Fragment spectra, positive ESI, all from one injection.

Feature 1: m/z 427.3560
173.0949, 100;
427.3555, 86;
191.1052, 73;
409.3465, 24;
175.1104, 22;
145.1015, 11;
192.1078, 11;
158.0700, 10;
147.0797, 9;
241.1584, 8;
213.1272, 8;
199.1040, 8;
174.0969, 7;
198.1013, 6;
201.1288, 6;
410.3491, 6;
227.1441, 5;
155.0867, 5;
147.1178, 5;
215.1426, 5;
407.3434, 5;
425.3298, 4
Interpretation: Ion C29H47O2+, likely [M+H]+ of C29H46O2; structure open. Likely class: Steroids and steroid derivatives. Estimated probability 0.93. Retention time: 9.0 min.
Structure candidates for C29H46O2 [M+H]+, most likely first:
  0.31 CCC(CCC(C)C1CCC2C3=C(CCC21C)C1(C)CCC(O)CC1=CC3=O)C(C)C
  0.69 not listed
Fragment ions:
  427.3555: precursor
  409.3465: C29H45O+ (H2O lost)
  241.1584: C17H21O+ (C12H26O lost)
  215.1426: C15H19O+
  213.1272: C15H17O+
  191.1052: C12H15O2+
  175.1104: C12H15O+
  173.0949: C12H13O+
  147.0797: C10H11O+
  145.1015: C11H13+

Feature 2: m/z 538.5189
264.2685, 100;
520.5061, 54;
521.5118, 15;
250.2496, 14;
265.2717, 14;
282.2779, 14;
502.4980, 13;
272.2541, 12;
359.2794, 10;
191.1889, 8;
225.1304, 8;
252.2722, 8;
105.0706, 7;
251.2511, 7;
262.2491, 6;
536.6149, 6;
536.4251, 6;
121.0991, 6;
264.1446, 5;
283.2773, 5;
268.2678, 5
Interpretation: Cer 18:1;O2/16:0, C34H67NO3, [M+H]+; ceramide by its class-specific fragments. Retention time: 11.3 min.
Fragment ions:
  520.5061: C34H66NO2+ (H2O lost)
  502.4980: C34H64NO+ (2 H2O lost)
  282.2779: C18H36NO+
  264.2685: C18H34N+

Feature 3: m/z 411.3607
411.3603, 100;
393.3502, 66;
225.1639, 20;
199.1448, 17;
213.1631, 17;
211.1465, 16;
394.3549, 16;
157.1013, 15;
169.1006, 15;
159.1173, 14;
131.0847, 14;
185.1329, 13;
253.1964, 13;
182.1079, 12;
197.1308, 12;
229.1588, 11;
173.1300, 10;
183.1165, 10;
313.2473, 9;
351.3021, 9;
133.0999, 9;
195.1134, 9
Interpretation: Ion formula C29H47O+; adduct and structure open. Likely class: Steroids and steroid derivatives. Estimated probability 0.96. Retention time: 9.5 min.
Fragment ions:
  411.3603: precursor
  393.3502: C29H45+ (H2O lost)
  351.3021: C26H39+ (C3H8O lost)
  229.1588: C16H21O+ (C13H26 lost)
  225.1639: C17H21+ (C12H26O lost)
  213.1631: C16H21+ (C13H26O lost)
  211.1465: C16H19+
  197.1308: C15H17+
  183.1165: C14H15+
  182.1079: C14H14+•
  169.1006: C13H13+
  159.1173: C12H15+
  157.1013: C12H13+
  133.0999: C10H13+
  131.0847: C10H11+

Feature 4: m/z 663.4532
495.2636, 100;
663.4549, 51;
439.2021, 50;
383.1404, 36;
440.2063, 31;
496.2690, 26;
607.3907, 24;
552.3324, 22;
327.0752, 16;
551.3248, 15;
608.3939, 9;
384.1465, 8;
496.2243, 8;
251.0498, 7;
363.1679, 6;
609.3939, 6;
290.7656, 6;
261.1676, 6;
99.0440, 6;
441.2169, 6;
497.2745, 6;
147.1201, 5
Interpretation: [M+H]+ of C42H63O4P. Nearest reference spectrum Tris(2,4-di-tert-butylphenyl)phosphate, CC(C)(C)c1ccc(OP(=O)(Oc2ccc(C(C)(C)C)cc2C(C)(C)C)Oc2ccc(C(C)(C)C)cc2C(C)(C)C)c(C(C)(C)C)c1; the fit is partial, so an isomer is as likely. Belongs to Organic acids and derivatives / Organic phosphoric acids and derivatives. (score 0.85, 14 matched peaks). Retention time: 11.7 min.
Fragment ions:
  663.4549: precursor
  607.3907: C38H56O4P+ (C4H8 lost)
  552.3324: C34H49O4P+•
  551.3248: C34H48O4P+ (C8H16 lost)
  495.2636: C30H40O4P+ (C12H24 lost)
  439.2021: C26H32O4P+
  383.1404: C22H24O4P+

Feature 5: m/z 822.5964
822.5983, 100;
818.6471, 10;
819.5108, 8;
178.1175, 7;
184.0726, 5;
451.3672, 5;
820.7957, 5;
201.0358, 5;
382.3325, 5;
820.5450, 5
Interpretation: Precursor ion composition C47H85NO8P+; no structure assigned. Retention time: 9.4 min.
Fragment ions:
  822.5983: precursor
  184.0726: C5H15NO4P+

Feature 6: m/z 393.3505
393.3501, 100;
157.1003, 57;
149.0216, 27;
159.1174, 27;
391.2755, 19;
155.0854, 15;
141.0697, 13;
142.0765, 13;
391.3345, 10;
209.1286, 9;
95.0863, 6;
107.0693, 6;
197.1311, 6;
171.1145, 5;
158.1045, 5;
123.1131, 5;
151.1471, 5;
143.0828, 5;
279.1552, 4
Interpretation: Ion formula C29H45+; adduct and structure open. This ion alone may not settle the call. Estimated probability 0.94. Retention time: 9.5 min.
Fragment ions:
  393.3501: precursor
  197.1311: C15H17+ (C14H28 lost)
  157.1003: C12H13+
  155.0854: C12H11+
  151.1471: C11H19+
  142.0765: C11H10+•
  141.0697: C11H9+

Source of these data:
Source: Alcyonacea (coral)
Instrument: maXis 4G
Preparation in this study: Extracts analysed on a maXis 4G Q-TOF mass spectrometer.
Material: coral extract
Method: maXis 4G, LC-MS/MS
Dataset: SIO coral
